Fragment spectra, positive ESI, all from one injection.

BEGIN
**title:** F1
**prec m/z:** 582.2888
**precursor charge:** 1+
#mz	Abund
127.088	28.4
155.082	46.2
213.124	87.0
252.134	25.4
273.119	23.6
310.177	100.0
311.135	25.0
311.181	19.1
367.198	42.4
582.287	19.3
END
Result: Ion C25H40N7O9+, likely [M+H]+ of C25H39N7O9; structure open. Estimated probability 0.94. Observed at 1.8 min.
Annotated peaks: 127.088 = C6H11N2O+ | 155.082 = C7H11N2O2+ | 213.124 = C10H17N2O3+ | 252.134 = C12H18N3O3+ | 273.119 = C9H21O9+ | 310.177 = C15H24N3O4+ | 582.287 = C25H40N7O9+ precursor
Ranked candidates for C25H39N7O9 [M+H]+: NC(=O)CCC(NC(=O)C(N)CO)C(=O)NCC(=O)N1CCCC1C(=O)N1CCCC1C(=O)N1CCCC1C(=O)O (in silico): 0.22 | not listed: 0.78

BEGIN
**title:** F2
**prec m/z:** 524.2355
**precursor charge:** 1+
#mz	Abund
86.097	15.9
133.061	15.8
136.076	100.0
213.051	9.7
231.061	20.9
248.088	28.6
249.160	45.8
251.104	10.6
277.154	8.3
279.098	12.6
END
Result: Ion C23H34N5O9+, likely [M+H]+ of C23H33N5O9; structure open. Likely class: Polypeptides. Estimated probability 1.00. Observed at 1.8 min.
Annotated peaks: 86.097 = C5H12N+ | 133.061 = C4H9N2O3+ | 136.076 = C8H10NO+ | 213.051 = C8H9N2O5+ | 231.061 = C8H11N2O6+ | 248.088 = C8H14N3O6+ | 249.160 = C14H21N2O2+ | 251.104 = C12H15N2O4+ | 279.098 = C13H15N2O5+

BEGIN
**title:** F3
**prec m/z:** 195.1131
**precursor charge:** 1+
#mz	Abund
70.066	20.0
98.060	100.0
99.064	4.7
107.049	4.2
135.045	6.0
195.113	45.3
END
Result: Composition C10H15N2O2+; not identified further. Estimated probability 1.00. Observed at 1.9 min.
Annotated peaks: 70.066 = C4H8N+ | 98.060 = C5H8NO+ (loss of C5H7NO) | 107.049 = C7H7O+ (loss of C3H8N2O) | 135.045 = C8H7O2+ (loss of C2H8N2) | 195.113 = C10H15N2O2+ precursor

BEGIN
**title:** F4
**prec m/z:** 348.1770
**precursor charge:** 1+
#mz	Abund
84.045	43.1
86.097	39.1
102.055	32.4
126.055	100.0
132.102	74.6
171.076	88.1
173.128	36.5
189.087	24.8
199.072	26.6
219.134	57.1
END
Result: Ion C14H26N3O7+, likely [M+H]+ of C14H25N3O7; structure open. Likely class: Polypeptides. Estimated probability 0.96. Observed at 2.0 min.
Annotated peaks: 84.045 = C4H6NO+ | 86.097 = C5H12N+ | 102.055 = C4H8NO2+ | 126.055 = C6H8NO2+ | 132.102 = C6H14NO2+ | 171.076 = C7H11N2O3+ | 173.128 = C8H17N2O2+ | 189.087 = C7H13N2O4+ | 199.072 = C8H11N2O4+ | 219.134 = C9H19N2O4+
Ranked candidates for C14H25N3O7 [M+H]+: Glu-Ser-Leu, CC(C)CC(NC(=O)C(CO)NC(=O)C(N)CCC(=O)O)C(=O)O: 0.10 | Glu-Ser-Ile, CCC(C)C(NC(=O)C(CO)NC(=O)C(N)CCC(=O)O)C(=O)O: 0.04 | not listed: 0.86

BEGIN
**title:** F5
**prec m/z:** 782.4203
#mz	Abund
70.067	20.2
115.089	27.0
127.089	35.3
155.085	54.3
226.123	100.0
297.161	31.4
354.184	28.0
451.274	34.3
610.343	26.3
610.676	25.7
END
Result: Unassigned. Observed at 3.0 min.

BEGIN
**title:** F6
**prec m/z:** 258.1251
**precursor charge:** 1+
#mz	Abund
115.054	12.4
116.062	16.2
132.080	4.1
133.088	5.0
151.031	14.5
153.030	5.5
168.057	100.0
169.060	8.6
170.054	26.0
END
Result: Ion C13H21ClNO2+, likely [M+H]+ of C13H20ClNO2; structure open. Likely class: Benzene and substituted derivatives. Estimated probability 0.95. Observed at 3.5 min.
Annotated peaks: 115.054 = C9H7+ | 116.062 = C9H8+• | 132.080 = C9H10N+ | 168.057 = C9H11ClN+ (loss of C4H10O2)
Ranked candidates for C13H20ClNO2 [M+H]+: CC(NC(C)(C)CO)C(O)c1cccc(Cl)c1: 0.39 | not listed: 0.61

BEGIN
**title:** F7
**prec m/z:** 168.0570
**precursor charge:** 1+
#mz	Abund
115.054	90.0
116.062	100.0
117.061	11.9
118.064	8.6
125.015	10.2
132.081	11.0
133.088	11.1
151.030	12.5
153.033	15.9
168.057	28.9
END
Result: Composition C9H11ClN+; not identified further. Another ion of the same compound would help confirm this. Estimated probability 0.96. Observed at 3.7 min.
Annotated peaks: 116.062 = C9H8+• | 125.015 = C7H6Cl+ (loss of C2H5N) | 132.081 = C9H10N+ (loss of HCl) | 168.057 = C9H11ClN+ precursor

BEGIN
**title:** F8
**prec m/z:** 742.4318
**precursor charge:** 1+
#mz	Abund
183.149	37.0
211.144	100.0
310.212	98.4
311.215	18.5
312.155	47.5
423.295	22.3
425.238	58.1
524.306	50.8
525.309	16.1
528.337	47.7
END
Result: Ion C34H60N7O11+, likely [M+H]+ of C34H59N7O11; structure open. Estimated probability 0.96. Observed at 3.8 min.
Annotated peaks: 183.149 = C10H19N2O+ | 211.144 = C9H17N5O+•

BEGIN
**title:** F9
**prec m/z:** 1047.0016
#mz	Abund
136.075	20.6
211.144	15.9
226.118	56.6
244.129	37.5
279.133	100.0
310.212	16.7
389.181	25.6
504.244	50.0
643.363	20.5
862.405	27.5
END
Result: Unassigned. Observed at 4.0 min.

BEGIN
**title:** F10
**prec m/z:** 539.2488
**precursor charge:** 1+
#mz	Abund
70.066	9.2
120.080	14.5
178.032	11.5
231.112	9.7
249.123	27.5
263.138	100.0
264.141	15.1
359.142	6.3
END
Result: Ion C28H35N4O7+, likely [M+H]+ of C28H34N4O7; structure open. Estimated probability 0.99. Observed at 4.0 min.
Annotated peaks: 70.066 = C4H8N+ | 120.080 = C8H10N+ | 359.142 = C22H19N2O3+
Ranked candidates for C28H34N4O7 [M+H]+: NC(CCC(=O)O)C(=O)NC(Cc1ccccc1)C(=O)N1CCCC1C(=O)NC(Cc1ccccc1)C(=O)O (in silico): 0.19 | NC(CCC(=O)NC(Cc1ccccc1)C(=O)N1CCCC1C(=O)NC(Cc1ccccc1)C(=O)O)C(=O)O (in silico): 0.03 | not listed: 0.78

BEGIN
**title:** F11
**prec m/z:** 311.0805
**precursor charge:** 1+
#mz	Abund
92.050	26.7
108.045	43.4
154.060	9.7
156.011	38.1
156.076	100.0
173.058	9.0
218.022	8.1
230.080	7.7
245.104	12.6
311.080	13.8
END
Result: Neutral formula C12H14N4O4S ([M+H]+); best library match Sulfadimethoxine, SMILES COc1cc(NS(=O)(=O)c2ccc(N)cc2)nc(OC)n1. Alternative with the same formula: Sulfadoxine (COc1ncnc(NS(=O)(=O)c2ccc(N)cc2)c1OC). (Benzenoids / Benzene and substituted derivatives). Observed at 4.1 min.
Annotated peaks: 92.050 = C6H6N+ | 108.045 = C6H6NO+ | 156.011 = C6H6NO2S+ | 156.076 = C6H10N3O2+ | 245.104 = C12H13N4O2+ (loss of H2O2S) | 311.080 = C12H15N4O4S+ precursor

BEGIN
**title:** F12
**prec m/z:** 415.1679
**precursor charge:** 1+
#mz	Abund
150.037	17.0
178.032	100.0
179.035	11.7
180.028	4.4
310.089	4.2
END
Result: Level 2: Diltiazem | C22H26N2O4S | [M+H]+ | C(CN(C)C)N1C(=O)C(OC(C)=O)C(c2ccc(OC)cc2)Sc2ccccc21 Stereochemistry is not determined. Compound class: Organoheterocyclic compounds / Benzothiazepines. Observed at 4.4 min.
Annotated peaks: 150.037 = C8H8NS+ | 178.032 = C9H8NOS+ | 310.089 = C18H16NO2S+

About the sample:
Source: Homo sapiens
Acquired on: maXis
Preparation in this study: Saliva extracted with standard methanol extraction; C18 reversed-phase UHPLC, Bruker maXis Impact, positive mode LC-MS/MS, 12 min gradient.
Treatment: before tooth brushing
Material: saliva
Extract: methanol
Time: time point 1
Data set: SEED - Saliva Metabolomics
